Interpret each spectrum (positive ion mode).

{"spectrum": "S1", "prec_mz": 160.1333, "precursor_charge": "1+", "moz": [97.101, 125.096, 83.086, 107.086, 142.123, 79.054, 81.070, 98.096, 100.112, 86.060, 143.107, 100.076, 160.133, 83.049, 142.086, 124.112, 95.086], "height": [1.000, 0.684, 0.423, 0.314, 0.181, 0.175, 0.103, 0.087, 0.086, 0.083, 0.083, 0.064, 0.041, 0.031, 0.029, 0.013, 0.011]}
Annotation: Ion formula C8H18NO2+; adduct and structure open. Retention time: 3.2 min.
Annotated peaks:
- m/z 160.133 C8H18NO2+ precursor
- m/z 143.107 C8H15O2+
- m/z 142.123 C8H16NO+
- m/z 125.096 C8H13O+
- m/z 107.086 C8H11+
- m/z 100.112 C6H14N+
- m/z 100.076 C5H10NO+
- m/z 98.096 C6H12N+
- m/z 97.101 C7H13+
- m/z 86.060 C4H8NO+
- m/z 83.086 C6H11+
- m/z 81.070 C6H9+
- m/z 79.054 C6H7+

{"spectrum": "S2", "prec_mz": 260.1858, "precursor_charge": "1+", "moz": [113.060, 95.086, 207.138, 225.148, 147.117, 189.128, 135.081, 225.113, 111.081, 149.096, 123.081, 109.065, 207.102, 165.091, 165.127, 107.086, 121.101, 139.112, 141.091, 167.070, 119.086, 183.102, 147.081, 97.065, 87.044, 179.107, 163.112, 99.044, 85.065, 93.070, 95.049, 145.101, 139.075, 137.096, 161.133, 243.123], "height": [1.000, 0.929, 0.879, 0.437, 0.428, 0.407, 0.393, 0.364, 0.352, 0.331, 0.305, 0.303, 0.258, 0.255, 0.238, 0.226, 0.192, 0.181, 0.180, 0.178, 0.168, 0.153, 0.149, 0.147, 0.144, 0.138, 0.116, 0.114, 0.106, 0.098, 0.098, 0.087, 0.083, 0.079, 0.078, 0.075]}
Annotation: C13H26NO4+; most likely C13H22O4 as [M+NH4]+. No structure assigned. Retention time: 3.3 min.
Annotated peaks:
- m/z 225.148 C13H21O3+
- m/z 207.138 C13H19O2+
- m/z 189.128 C13H17O+
- m/z 183.102 C10H15O3+
- m/z 179.107 C11H15O2+
- m/z 165.127 C11H17O+
- m/z 165.091 C10H13O2+
- m/z 163.112 C11H15O+
- m/z 161.133 C12H17+
- m/z 149.096 C10H13O+
- m/z 147.117 C11H15+
- m/z 147.081 C10H11O+
- m/z 145.101 C11H13+
- m/z 141.091 C8H13O2+
- m/z 139.112 C9H15O+
- m/z 139.075 C8H11O2+
- m/z 137.096 C9H13O+
- m/z 135.081 C9H11O+
- m/z 119.086 C9H11+
- m/z 113.060 C6H9O2+
- m/z 111.081 C7H11O+
- m/z 109.065 C7H9O+
- m/z 107.086 C8H11+
- m/z 99.044 C5H7O2+
- m/z 97.065 C6H9O+
- m/z 95.086 C7H11+
- m/z 95.049 C6H7O+
- m/z 93.070 C7H9+
- m/z 87.044 C4H7O2+
- m/z 85.065 C5H9O+

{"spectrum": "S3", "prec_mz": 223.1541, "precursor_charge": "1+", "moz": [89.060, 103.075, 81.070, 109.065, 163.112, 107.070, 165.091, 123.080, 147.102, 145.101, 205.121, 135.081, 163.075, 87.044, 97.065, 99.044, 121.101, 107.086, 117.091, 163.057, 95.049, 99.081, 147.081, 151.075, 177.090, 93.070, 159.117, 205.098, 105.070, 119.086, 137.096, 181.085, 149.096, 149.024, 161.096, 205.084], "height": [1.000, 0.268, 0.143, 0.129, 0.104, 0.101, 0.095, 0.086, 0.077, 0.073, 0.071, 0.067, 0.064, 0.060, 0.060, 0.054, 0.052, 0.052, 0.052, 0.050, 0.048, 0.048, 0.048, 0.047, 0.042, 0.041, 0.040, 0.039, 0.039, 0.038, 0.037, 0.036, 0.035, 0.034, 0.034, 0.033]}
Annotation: C10H23O5+; most likely C10H22O5 as [M+H]+. No structure assigned. Class: Organooxygen compounds. Retention time: 3.3 min.
Annotated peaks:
- m/z 147.102 C7H15O3+
- m/z 135.081 C9H11O+
- m/z 117.091 C6H13O2+
- m/z 109.065 C7H9O+
- m/z 107.086 C8H11+
- m/z 107.070 C4H11O3+
- m/z 103.075 C5H11O2+
- m/z 99.081 C6H11O+
- m/z 99.044 C5H7O2+
- m/z 97.065 C6H9O+
- m/z 95.049 C6H7O+
- m/z 93.070 C7H9+
- m/z 89.060 C4H9O2+
- m/z 87.044 C4H7O2+
- m/z 81.070 C6H9+
Structure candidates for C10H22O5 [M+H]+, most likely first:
- CC(O)COC(C)COCCOCCO (in silico) 16%
- 2-[2-[2-(2-hydroxyethoxy)ethoxy]propoxy]propan-1-ol, CC(CO)OCC(C)OCCOCCO 8%
- CC(CO)OC(C)COCCOCCO (in silico) 3%
- other 73%

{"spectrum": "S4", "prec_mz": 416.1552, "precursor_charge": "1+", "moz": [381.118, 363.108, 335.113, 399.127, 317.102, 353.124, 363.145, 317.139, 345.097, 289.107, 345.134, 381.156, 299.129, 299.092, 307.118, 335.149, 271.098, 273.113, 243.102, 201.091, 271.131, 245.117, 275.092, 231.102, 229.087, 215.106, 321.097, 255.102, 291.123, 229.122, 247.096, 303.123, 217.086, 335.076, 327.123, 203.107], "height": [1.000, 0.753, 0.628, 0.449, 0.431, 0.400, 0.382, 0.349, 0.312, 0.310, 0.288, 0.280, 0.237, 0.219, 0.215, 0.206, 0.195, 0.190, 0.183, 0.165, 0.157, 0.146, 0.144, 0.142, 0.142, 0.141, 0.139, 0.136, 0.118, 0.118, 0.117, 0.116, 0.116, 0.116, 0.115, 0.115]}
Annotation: C18H26NO10+; most likely C18H22O10 as [M+NH4]+. No structure assigned. Retention time: 3.3 min.
Annotated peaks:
- m/z 381.118 C18H21O9+
- m/z 363.108 C18H19O8+
- m/z 353.124 C17H21O8+
- m/z 345.097 C18H17O7+
- m/z 335.113 C17H19O7+
- m/z 335.076 C16H15O8+
- m/z 321.097 C16H17O7+
- m/z 317.102 C17H17O6+
- m/z 307.118 C16H19O6+
- m/z 303.123 C17H19O5+
- m/z 299.092 C17H15O5+
- m/z 291.123 C16H19O5+
- m/z 289.107 C16H17O5+
- m/z 275.092 C15H15O5+
- m/z 273.113 C16H17O4+
- m/z 255.102 C16H15O3+
- m/z 247.096 C14H15O4+
- m/z 245.117 C15H17O3+
- m/z 243.102 C15H15O3+
- m/z 231.102 C14H15O3+
- m/z 229.122 C15H17O2+
- m/z 217.086 C13H13O3+
- m/z 215.106 C14H15O2+
- m/z 203.107 C13H15O2+
- m/z 201.091 C13H13O2+

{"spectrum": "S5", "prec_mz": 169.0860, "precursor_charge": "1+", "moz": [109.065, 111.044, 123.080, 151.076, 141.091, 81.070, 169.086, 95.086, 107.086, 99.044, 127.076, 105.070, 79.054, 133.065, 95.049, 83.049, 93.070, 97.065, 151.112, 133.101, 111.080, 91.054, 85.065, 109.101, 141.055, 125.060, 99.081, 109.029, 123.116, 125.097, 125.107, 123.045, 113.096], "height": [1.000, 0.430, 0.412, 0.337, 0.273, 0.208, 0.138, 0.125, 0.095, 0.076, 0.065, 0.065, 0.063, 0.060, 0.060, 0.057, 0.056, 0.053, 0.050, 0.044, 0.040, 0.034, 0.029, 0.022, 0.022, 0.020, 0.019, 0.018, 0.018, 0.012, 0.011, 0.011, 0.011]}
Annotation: Ion formula C9H13O3+; adduct and structure open. Retention time: 3.3 min.
Annotated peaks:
- m/z 169.086 C9H13O3+ precursor
- m/z 151.076 C9H11O2+
- m/z 141.091 C8H13O2+
- m/z 133.065 C9H9O+
- m/z 127.076 C7H11O2+
- m/z 111.044 C6H7O2+
- m/z 109.065 C7H9O+
- m/z 107.086 C8H11+
- m/z 105.070 C8H9+
- m/z 99.044 C5H7O2+
- m/z 97.065 C6H9O+
- m/z 95.086 C7H11+
- m/z 95.049 C6H7O+
- m/z 93.070 C7H9+
- m/z 83.049 C5H7O+
- m/z 81.070 C6H9+
- m/z 79.054 C6H7+

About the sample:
Source given for the study: environmental samples
MS platform: Q Exactive
Study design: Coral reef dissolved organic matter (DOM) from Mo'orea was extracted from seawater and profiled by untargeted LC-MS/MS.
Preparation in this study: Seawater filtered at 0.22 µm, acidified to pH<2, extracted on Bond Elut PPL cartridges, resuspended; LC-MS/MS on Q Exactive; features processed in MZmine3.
Setting: coral reef, Mo'orea
Method: Q Exactive LC-MS/MS, PPL extract
Material: seawater DOM (PPL extract)
Data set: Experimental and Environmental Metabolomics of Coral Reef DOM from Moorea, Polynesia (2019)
